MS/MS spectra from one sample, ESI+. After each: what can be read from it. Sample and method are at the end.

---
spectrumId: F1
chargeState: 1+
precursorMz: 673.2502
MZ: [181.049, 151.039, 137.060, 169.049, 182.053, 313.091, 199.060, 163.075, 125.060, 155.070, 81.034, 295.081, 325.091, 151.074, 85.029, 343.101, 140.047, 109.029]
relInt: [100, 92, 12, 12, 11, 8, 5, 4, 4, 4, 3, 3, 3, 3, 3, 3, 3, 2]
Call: Ion formula C34H41O14+; adduct and structure open. Observed at 189 s.
Annotated peaks: 313.091: C14H17O8+; 199.060: C9H11O5+; 181.049: C9H9O4+; 169.049: C8H9O4+; 163.075: C10H11O2+; 151.039: C8H7O3+; 137.060: C8H9O2+

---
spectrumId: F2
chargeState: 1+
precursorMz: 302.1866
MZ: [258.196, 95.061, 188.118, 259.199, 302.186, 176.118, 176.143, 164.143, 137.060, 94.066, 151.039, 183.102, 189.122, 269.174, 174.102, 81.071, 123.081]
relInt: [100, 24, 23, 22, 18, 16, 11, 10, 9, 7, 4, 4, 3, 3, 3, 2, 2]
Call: Level 4: C17H23N3O2 | [M+H]+. Observed at 195 s.
Annotated peaks: 302.186: C17H24N3O2+ (precursor); 258.196: C16H24N3+ (loss of CO2); 188.118: C11H14N3+ (loss of C6H10O2); 176.143: C12H18N+ (loss of C5H6N2O2); 176.118: C10H14N3+ (loss of C7H10O2); 164.143: C11H18N+ (loss of C6H6N2O2); 137.060: C8H9O2+ (loss of C9H15N3); 95.061: C5H7N2+; 94.066: C6H8N+

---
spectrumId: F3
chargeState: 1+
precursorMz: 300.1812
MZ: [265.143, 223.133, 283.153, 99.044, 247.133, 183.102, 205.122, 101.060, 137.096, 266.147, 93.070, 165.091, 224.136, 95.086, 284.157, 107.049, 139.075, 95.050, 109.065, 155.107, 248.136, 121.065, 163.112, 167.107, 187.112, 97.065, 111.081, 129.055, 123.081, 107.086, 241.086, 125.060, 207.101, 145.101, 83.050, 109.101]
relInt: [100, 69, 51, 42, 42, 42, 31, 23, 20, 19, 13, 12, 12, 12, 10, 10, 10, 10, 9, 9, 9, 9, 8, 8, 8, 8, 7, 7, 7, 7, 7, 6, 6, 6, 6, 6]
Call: C15H26NO5+; most likely C15H22O5 as [M+NH4]+. No structure assigned. Observed at 185 s.
Annotated peaks: 283.153: C15H23O5+ (loss of NH3); 265.143: C15H21O4+ (loss of H2O + NH3); 247.133: C15H19O3+ (loss of 2 H2O + NH3); 223.133: C13H19O3+ (loss of C2H7NO2); 207.101: C12H15O3+ (loss of C3H11NO2); 205.122: C13H17O2+ (loss of C2H9NO3); 187.112: C13H15O+ (loss of C2H11NO4); 183.102: C10H15O3+ (loss of C5H11NO2); 167.107: C10H15O2+ (loss of C5H11NO3); 165.091: C10H13O2+ (loss of C5H13NO3); 163.112: C11H15O+ (loss of C4H11NO4); 155.107: C9H15O2+ (loss of C6H11NO3); 145.101: C11H13+ (loss of C4H13NO5); 139.075: C8H11O2+ (loss of C7H15NO3); 137.096: C9H13O+ (loss of C6H13NO4); 129.055: C6H9O3+ (loss of C9H17NO2); 125.060: C7H9O2+ (loss of C8H17NO3); 121.065: C8H9O+ (loss of C7H17NO4); 111.081: C7H11O+ (loss of C8H15NO4); 109.101: C8H13+ (loss of C7H13NO5); 109.065: C7H9O+ (loss of C8H17NO4); 107.086: C8H11+ (loss of C7H15NO5); 107.049: C7H7O+ (loss of C8H19NO4); 101.060: C5H9O2+ (loss of C10H17NO3); 99.044: C5H7O2+; 97.065: C6H9O+; 95.086: C7H11+; 95.050: C6H7O+; 93.070: C7H9+; 83.050: C5H7O+

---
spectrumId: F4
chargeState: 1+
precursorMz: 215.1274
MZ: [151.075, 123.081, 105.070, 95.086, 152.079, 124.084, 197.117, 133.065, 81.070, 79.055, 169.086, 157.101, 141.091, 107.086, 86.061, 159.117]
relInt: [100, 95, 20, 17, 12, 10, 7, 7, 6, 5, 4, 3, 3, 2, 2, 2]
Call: Ion formula C11H19O4+; adduct and structure open. Observed at 193 s.
Annotated peaks: 197.117: C11H17O3+ (loss of H2O); 151.075: C9H11O2+ (loss of C2H8O2); 133.065: C9H9O+ (loss of C2H10O3); 105.070: C8H9+ (loss of C3H10O4); 95.086: C7H11+ (loss of C4H8O4); 81.070: C6H9+ (loss of C5H10O4); 79.055: C6H7+ (loss of C5H12O4)

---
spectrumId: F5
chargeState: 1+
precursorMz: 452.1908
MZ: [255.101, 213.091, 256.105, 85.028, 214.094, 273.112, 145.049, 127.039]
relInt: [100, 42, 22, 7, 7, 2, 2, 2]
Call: C22H30NO9+ fits the precursor and fragments; [M+NH4]+ of C22H26O9. Structure not assigned. Observed at 180 s.
Annotated peaks: 255.101: C16H15O3+ (loss of C6H15NO6); 213.091: C14H13O2+; 85.028: C4H5O2+

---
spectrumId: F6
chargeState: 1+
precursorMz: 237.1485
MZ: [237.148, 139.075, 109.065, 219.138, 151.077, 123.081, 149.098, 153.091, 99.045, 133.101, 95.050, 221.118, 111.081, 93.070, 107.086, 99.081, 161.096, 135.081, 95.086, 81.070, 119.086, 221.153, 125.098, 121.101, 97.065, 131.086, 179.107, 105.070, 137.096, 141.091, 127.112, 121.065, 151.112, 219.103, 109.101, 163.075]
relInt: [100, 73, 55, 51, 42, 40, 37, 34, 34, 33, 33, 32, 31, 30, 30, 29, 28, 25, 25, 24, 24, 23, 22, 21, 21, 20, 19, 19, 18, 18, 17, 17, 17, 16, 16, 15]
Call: Ion formula C14H21O3+; adduct and structure open. Observed at 188 s.
Annotated peaks: 237.148: C14H21O3+ (precursor); 221.118: C13H17O3+ (loss of CH4); 219.138: C14H19O2+ (loss of H2O); 179.107: C11H15O2+ (loss of C3H6O); 163.075: C10H11O2+ (loss of C4H10O); 161.096: C11H13O+ (loss of C3H8O2); 151.112: C10H15O+ (loss of C4H6O2); 141.091: C8H13O2+ (loss of C6H8O); 139.075: C8H11O2+ (loss of C6H10O); 137.096: C9H13O+ (loss of C5H8O2); 131.086: C10H11+ (loss of C4H10O3); 127.112: C8H15O+ (loss of C6H6O2); 121.065: C8H9O+ (loss of C6H12O2); 119.086: C9H11+ (loss of C5H10O3); 111.081: C7H11O+ (loss of C7H10O2); 109.101: C8H13+ (loss of C6H8O3); 109.065: C7H9O+ (loss of C7H12O2); 107.086: C8H11+ (loss of C6H10O3); 105.070: C8H9+ (loss of C6H12O3); 99.081: C6H11O+ (loss of C8H10O2); 99.045: C5H7O2+ (loss of C9H14O); 97.065: C6H9O+ (loss of C8H12O2); 95.086: C7H11+ (loss of C7H10O3); 95.050: C6H7O+ (loss of C8H14O2); 93.070: C7H9+ (loss of C7H12O3); 81.070: C6H9+ (loss of C8H12O3)

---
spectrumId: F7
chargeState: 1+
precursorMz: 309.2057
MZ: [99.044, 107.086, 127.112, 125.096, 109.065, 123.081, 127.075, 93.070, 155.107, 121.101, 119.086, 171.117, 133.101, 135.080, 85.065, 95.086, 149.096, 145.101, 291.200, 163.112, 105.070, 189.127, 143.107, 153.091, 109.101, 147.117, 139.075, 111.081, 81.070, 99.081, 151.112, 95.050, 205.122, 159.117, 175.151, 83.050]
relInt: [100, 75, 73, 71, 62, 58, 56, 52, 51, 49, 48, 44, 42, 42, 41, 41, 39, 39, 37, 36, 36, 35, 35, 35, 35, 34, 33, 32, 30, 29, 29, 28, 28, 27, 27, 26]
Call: Ion formula C18H29O4+; adduct and structure open. Observed at 180 s.
Annotated peaks: 205.122: C13H17O2+ (loss of C5H12O2); 189.127: C13H17O+ (loss of C5H12O3); 163.112: C11H15O+ (loss of C7H14O3); 159.117: C12H15+ (loss of C6H14O4); 155.107: C9H15O2+ (loss of C9H14O2); 151.112: C10H15O+ (loss of C8H14O3); 147.117: C11H15+ (loss of C7H14O4); 145.101: C11H13+ (loss of C7H16O4); 143.107: C8H15O2+ (loss of C10H14O2); 139.075: C8H11O2+ (loss of C10H18O2); 127.112: C8H15O+ (loss of C10H14O3); 127.075: C7H11O2+ (loss of C11H18O2); 119.086: C9H11+ (loss of C9H18O4); 111.081: C7H11O+ (loss of C11H18O3); 109.101: C8H13+; 109.065: C7H9O+; 107.086: C8H11+; 105.070: C8H9+; 99.081: C6H11O+; 99.044: C5H7O2+; 95.086: C7H11+; 95.050: C6H7O+; 93.070: C7H9+; 85.065: C5H9O+; 83.050: C5H7O+; 81.070: C6H9+

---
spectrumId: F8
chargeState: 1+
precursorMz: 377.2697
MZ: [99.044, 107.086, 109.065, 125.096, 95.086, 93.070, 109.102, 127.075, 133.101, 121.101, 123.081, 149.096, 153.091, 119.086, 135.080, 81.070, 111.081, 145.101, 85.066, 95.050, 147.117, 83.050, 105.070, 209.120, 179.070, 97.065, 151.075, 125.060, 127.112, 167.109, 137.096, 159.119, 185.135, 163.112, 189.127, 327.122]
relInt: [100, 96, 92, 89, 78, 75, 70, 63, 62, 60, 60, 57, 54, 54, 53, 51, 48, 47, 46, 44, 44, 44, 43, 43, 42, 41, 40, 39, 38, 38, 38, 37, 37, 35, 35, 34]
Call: Formula C23H36O4 ([M+H]+), rings plus double bonds: 6. No structure assigned. Observed at 188 s.
Annotated peaks: 189.127: C13H17O+ (loss of C10H20O3); 179.070: C10H11O3+ (loss of C13H26O); 163.112: C11H15O+; 151.075: C9H11O2+; 147.117: C11H15+; 145.101: C11H13+; 137.096: C9H13O+; 127.112: C8H15O+; 127.075: C7H11O2+; 125.060: C7H9O2+; 119.086: C9H11+; 111.081: C7H11O+; 109.102: C8H13+; 109.065: C7H9O+; 107.086: C8H11+; 105.070: C8H9+; 99.044: C5H7O2+; 97.065: C6H9O+; 95.086: C7H11+; 95.050: C6H7O+; 93.070: C7H9+; 83.050: C5H7O+; 81.070: C6H9+

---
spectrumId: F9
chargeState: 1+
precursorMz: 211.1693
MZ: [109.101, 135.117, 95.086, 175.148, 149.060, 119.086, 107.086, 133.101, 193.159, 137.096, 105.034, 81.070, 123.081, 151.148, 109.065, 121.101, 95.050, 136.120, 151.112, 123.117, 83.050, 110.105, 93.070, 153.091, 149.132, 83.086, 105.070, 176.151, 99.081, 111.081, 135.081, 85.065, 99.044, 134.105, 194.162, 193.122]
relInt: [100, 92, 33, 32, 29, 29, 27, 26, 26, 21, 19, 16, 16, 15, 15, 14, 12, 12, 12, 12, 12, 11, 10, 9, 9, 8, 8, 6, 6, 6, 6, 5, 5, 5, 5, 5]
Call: Ion formula C13H23O2+; adduct and structure open. Observed at 194 s.
Annotated peaks: 193.159: C13H21O+ (loss of H2O); 175.148: C13H19+ (loss of 2 H2O); 151.148: C11H19+ (loss of C2H4O2); 151.112: C10H15O+ (loss of C3H8O); 149.132: C11H17+ (loss of C2H6O2); 137.096: C9H13O+ (loss of C4H10O); 135.117: C10H15+ (loss of C3H8O2); 123.117: C9H15+ (loss of C4H8O2); 111.081: C7H11O+ (loss of C6H12O); 109.101: C8H13+ (loss of C5H10O2); 109.065: C7H9O+ (loss of C6H14O); 107.086: C8H11+ (loss of C5H12O2); 105.070: C8H9+ (loss of C5H14O2); 99.081: C6H11O+ (loss of C7H12O); 99.044: C5H7O2+ (loss of C8H16); 95.086: C7H11+ (loss of C6H12O2); 95.050: C6H7O+ (loss of C7H16O); 93.070: C7H9+ (loss of C6H14O2); 85.065: C5H9O+ (loss of C8H14O); 83.086: C6H11+ (loss of C7H12O2); 83.050: C5H7O+ (loss of C8H16O); 81.070: C6H9+ (loss of C7H14O2)

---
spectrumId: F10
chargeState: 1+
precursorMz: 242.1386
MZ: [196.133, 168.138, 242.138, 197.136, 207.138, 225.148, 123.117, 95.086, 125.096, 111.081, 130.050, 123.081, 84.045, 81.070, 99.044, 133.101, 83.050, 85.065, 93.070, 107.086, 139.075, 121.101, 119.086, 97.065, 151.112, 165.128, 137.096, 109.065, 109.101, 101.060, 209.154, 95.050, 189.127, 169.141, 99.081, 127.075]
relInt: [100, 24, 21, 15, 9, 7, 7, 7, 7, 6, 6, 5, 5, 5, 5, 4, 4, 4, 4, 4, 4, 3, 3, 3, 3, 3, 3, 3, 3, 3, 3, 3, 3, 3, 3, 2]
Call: C12H20NO4+; most likely C12H19NO4 as [M+H]+. No structure assigned. Observed at 180 s.
Candidates for C12H19NO4 [M+H]+, with the chance of each: CCC(C)(C)C(=O)C(=O)N1CCCC1C(=O)O, p=7%; CCCCCCC(=O)N1C(=O)CCC1C(=O)O (in silico), p=4%; something else, p=89%
Annotated peaks: 242.138: C12H20NO4+ (precursor); 196.133: C11H18NO2+ (loss of CH2O2); 168.138: C10H18NO+ (loss of C2H2O3); 130.050: C5H8NO3+ (loss of C7H12O); 123.117: C9H15+ (loss of C3H5NO4); 111.081: C7H11O+ (loss of C5H9NO3); 99.044: C5H7O2+ (loss of C7H13NO2); 95.086: C7H11+ (loss of C5H9NO4); 84.045: C4H6NO+ (loss of C8H14O3); 83.050: C5H7O+ (loss of C7H13NO3); 81.070: C6H9+ (loss of C6H11NO4)

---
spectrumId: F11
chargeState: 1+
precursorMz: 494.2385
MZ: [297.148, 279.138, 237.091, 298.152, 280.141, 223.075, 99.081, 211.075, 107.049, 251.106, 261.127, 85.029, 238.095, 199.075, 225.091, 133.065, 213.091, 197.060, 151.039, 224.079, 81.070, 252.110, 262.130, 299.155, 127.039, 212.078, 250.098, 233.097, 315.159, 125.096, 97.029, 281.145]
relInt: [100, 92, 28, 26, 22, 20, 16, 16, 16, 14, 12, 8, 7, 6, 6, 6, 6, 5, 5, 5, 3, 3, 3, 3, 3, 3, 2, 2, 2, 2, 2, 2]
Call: C25H36NO9+; most likely C25H32O9 as [M+NH4]+. No structure assigned. Observed at 181 s.
Annotated peaks: 297.148: C19H21O3+ (loss of C6H15NO6); 261.127: C19H17O+; 251.106: C17H15O2+; 237.091: C16H13O2+; 225.091: C15H13O2+; 223.075: C15H11O2+; 213.091: C14H13O2+; 211.075: C14H11O2+; 199.075: C13H11O2+; 197.060: C13H9O2+; 151.039: C8H7O3+; 133.065: C9H9O+; 107.049: C7H7O+; 99.081: C6H11O+; 85.029: C4H5O2+

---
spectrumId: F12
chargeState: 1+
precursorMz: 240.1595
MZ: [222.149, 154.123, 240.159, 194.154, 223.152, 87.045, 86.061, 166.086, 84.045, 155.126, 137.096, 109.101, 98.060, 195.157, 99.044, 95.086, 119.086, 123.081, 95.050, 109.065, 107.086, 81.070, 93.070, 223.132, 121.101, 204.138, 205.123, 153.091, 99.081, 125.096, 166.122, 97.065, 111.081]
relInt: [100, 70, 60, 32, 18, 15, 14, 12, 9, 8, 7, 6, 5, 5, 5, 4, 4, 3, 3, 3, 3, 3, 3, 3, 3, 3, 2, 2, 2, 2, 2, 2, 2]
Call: Ion formula C13H22NO3+; adduct and structure open. Observed at 189 s.
Annotated peaks: 240.159: C13H22NO3+ (precursor); 222.149: C13H20NO2+ (loss of H2O); 194.154: C12H20NO+ (loss of CH2O2); 166.086: C9H12NO2+ (loss of C4H10O); 154.123: C9H16NO+ (loss of C4H6O2); 137.096: C9H13O+ (loss of C4H9NO2); 109.101: C8H13+ (loss of C5H9NO3); 99.044: C5H7O2+ (loss of C8H15NO); 98.060: C5H8NO+ (loss of C8H14O2); 95.086: C7H11+ (loss of C6H11NO3); 87.045: C4H7O2+ (loss of C9H15NO); 86.061: C4H8NO+ (loss of C9H14O2); 84.045: C4H6NO+ (loss of C9H16O2)

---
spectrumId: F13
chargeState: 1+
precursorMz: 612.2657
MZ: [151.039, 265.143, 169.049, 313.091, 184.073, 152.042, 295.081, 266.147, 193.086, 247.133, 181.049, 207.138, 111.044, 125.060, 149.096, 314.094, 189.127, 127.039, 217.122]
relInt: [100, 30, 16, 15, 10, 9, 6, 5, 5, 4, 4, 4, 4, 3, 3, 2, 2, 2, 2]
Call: C29H42NO13+; most likely C29H38O13 as [M+NH4]+. No structure assigned. Observed at 182 s.
Candidates for C29H38O13 [M+NH4]+, with the chance of each: COc1cc(C(=O)OCC2OC(OC3CC4(C)COC(C)(C3)C4(O)C=CC(C)=CC(=O)O)C(O)C(O)C2O)ccc1O, p=44%; something else, p=56%
Annotated peaks: 313.091: C14H17O8+; 295.081: C14H15O7+; 265.143: C15H21O4+; 247.133: C15H19O3+; 207.138: C13H19O2+; 193.086: C11H13O3+; 181.049: C9H9O4+; 169.049: C8H9O4+; 151.039: C8H7O3+

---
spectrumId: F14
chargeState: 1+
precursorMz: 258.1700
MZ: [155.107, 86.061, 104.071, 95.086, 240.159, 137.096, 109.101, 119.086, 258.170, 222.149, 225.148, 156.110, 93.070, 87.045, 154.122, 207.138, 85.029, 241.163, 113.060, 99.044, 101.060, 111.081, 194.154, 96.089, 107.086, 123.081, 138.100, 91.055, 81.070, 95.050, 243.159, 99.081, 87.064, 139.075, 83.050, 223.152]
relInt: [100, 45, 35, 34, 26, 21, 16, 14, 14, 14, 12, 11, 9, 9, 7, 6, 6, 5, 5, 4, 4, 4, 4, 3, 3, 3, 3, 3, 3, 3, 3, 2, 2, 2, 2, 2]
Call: C13H24NO4+; most likely C13H23NO4 as [M+H]+. No structure assigned. Observed at 187 s.
Annotated peaks: 258.170: C13H24NO4+ (precursor); 240.159: C13H22NO3+ (loss of H2O); 222.149: C13H20NO2+ (loss of 2 H2O); 155.107: C9H15O2+ (loss of C4H9NO2); 154.122: C9H16NO+ (loss of C4H8O3); 137.096: C9H13O+ (loss of C4H11NO3); 119.086: C9H11+ (loss of C4H13NO4); 113.060: C6H9O2+ (loss of C7H15NO2); 109.101: C8H13+ (loss of C5H11NO4); 104.071: C4H10NO2+ (loss of C9H14O2); 99.044: C5H7O2+ (loss of C8H17NO2); 95.086: C7H11+ (loss of C6H13NO4); 93.070: C7H9+ (loss of C6H15NO4); 87.045: C4H7O2+ (loss of C9H17NO2); 86.061: C4H8NO+ (loss of C9H16O3); 85.029: C4H5O2+ (loss of C9H19NO2)

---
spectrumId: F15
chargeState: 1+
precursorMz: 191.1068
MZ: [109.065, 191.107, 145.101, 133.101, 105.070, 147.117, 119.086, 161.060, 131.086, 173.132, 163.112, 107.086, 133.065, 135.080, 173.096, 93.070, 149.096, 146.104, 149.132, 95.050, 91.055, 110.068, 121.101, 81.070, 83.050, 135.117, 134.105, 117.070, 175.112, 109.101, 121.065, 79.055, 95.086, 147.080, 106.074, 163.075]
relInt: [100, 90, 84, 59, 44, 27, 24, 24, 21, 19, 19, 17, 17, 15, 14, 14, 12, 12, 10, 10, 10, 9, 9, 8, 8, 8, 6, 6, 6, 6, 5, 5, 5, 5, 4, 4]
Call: Ion formula C12H15O2+; adduct and structure open. Observed at 184 s.
Annotated peaks: 191.107: C12H15O2+ (precursor); 173.096: C12H13O+ (loss of H2O); 163.112: C11H15O+ (loss of CO); 163.075: C10H11O2+ (loss of C2H4); 161.060: C10H9O2+ (loss of C2H6); 147.117: C11H15+ (loss of CO2); 147.080: C10H11O+ (loss of C2H4O); 145.101: C11H13+ (loss of CH2O2); 135.117: C10H15+ (loss of C2O2); 133.065: C9H9O+ (loss of C3H6O); 131.086: C10H11+ (loss of C2H4O2); 121.065: C8H9O+ (loss of C4H6O); 119.086: C9H11+ (loss of C3H4O2); 117.070: C9H9+ (loss of C3H6O2); 109.101: C8H13+ (loss of C4H2O2); 109.065: C7H9O+ (loss of C5H6O); 107.086: C8H11+ (loss of C4H4O2); 105.070: C8H9+ (loss of C4H6O2); 95.086: C7H11+ (loss of C5H4O2); 95.050: C6H7O+ (loss of C6H8O); 93.070: C7H9+ (loss of C5H6O2); 91.055: C7H7+ (loss of C5H8O2); 83.050: C5H7O+ (loss of C7H8O); 81.070: C6H9+ (loss of C6H6O2); 79.055: C6H7+ (loss of C6H8O2)

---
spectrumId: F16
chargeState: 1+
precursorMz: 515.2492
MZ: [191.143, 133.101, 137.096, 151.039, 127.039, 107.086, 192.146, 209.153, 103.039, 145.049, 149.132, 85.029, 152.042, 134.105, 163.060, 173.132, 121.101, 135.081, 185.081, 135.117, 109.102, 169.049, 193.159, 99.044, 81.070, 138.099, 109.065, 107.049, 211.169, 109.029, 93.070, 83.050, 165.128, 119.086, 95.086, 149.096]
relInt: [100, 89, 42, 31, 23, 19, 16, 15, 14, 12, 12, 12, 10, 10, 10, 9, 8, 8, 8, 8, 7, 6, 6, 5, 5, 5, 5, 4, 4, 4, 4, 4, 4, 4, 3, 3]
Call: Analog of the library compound (CC1=C(C=CC(C)OC2OC(CO)C(O)C(O)C2OC2OCC(O)(CO)C2O)C(C)(C)CC(=O)C1); mass difference +12.0000, +C. Ion C25H39O11+, neutral C25H38O11. The formula is firmer than the structure. Observed at 180 s.
Annotated peaks: 209.153: C13H21O2+; 191.143: C13H19O+; 173.132: C13H17+; 149.132: C11H17+; 145.049: C6H9O4+; 137.096: C9H13O+; 135.117: C10H15+; 119.086: C9H11+; 109.102: C8H13+; 109.065: C7H9O+; 109.029: C6H5O2+; 107.086: C8H11+; 107.049: C7H7O+; 95.086: C7H11+; 93.070: C7H9+; 85.029: C4H5O2+; 81.070: C6H9+

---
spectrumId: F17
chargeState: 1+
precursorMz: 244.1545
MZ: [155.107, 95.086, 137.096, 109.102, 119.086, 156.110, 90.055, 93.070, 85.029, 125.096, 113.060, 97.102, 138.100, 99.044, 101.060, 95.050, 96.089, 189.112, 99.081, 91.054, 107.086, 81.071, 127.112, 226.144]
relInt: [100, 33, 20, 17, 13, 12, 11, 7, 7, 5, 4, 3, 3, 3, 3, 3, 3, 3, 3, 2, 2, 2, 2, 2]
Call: Ion formula C12H22NO4+; adduct and structure open. Observed at 192 s.
Annotated peaks: 155.107: C9H15O2+ (loss of C3H7NO2); 137.096: C9H13O+ (loss of C3H9NO3); 119.086: C9H11+ (loss of C3H11NO4); 109.102: C8H13+ (loss of C4H9NO4); 95.086: C7H11+ (loss of C5H11NO4); 93.070: C7H9+ (loss of C5H13NO4); 90.055: C3H8NO2+ (loss of C9H14O2); 85.029: C4H5O2+ (loss of C8H17NO2)

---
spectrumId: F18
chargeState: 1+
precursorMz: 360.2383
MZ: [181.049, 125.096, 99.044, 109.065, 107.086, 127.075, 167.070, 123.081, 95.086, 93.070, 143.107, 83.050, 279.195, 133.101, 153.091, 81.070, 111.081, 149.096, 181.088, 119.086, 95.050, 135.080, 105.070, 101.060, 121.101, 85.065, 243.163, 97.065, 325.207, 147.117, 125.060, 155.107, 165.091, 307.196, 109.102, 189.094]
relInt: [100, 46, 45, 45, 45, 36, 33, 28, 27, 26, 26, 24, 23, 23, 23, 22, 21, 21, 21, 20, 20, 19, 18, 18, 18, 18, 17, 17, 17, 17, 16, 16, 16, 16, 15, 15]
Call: Ion formula C18H34NO6+; adduct and structure open. Observed at 194 s.
Annotated peaks: 279.195: C17H27O3+ (loss of CH7NO3); 243.163: C16H21NO+•; 181.088: C13H11N+•; 181.049: C9H9O4+ (loss of C9H25NO2); 167.070: C9H11O3+ (loss of C9H23NO3); 165.091: C10H13O2+ (loss of C8H21NO4); 155.107: C9H15O2+; 147.117: C11H15+; 143.107: C8H15O2+; 127.075: C7H11O2+; 125.060: C7H9O2+; 119.086: C9H11+; 111.081: C7H11O+; 109.102: C8H13+; 109.065: C7H9O+; 107.086: C8H11+; 105.070: C8H9+; 101.060: C5H9O2+; 99.044: C5H7O2+; 97.065: C6H9O+; 95.086: C7H11+; 95.050: C6H7O+; 93.070: C7H9+; 85.065: C5H9O+; 83.050: C5H7O+; 81.070: C6H9+

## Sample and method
Source given for the study: Bike
Mass spectrometer: Q Exactive
Preparation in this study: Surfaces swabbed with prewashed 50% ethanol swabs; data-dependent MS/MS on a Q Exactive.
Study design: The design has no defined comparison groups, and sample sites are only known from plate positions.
Extract: 50% ethanol swab
Setting: bike and helmet surfaces
Material: swab of bike, helmet or lock surface
Project: Wide MS Course Human Habitat Group 1
MassIVE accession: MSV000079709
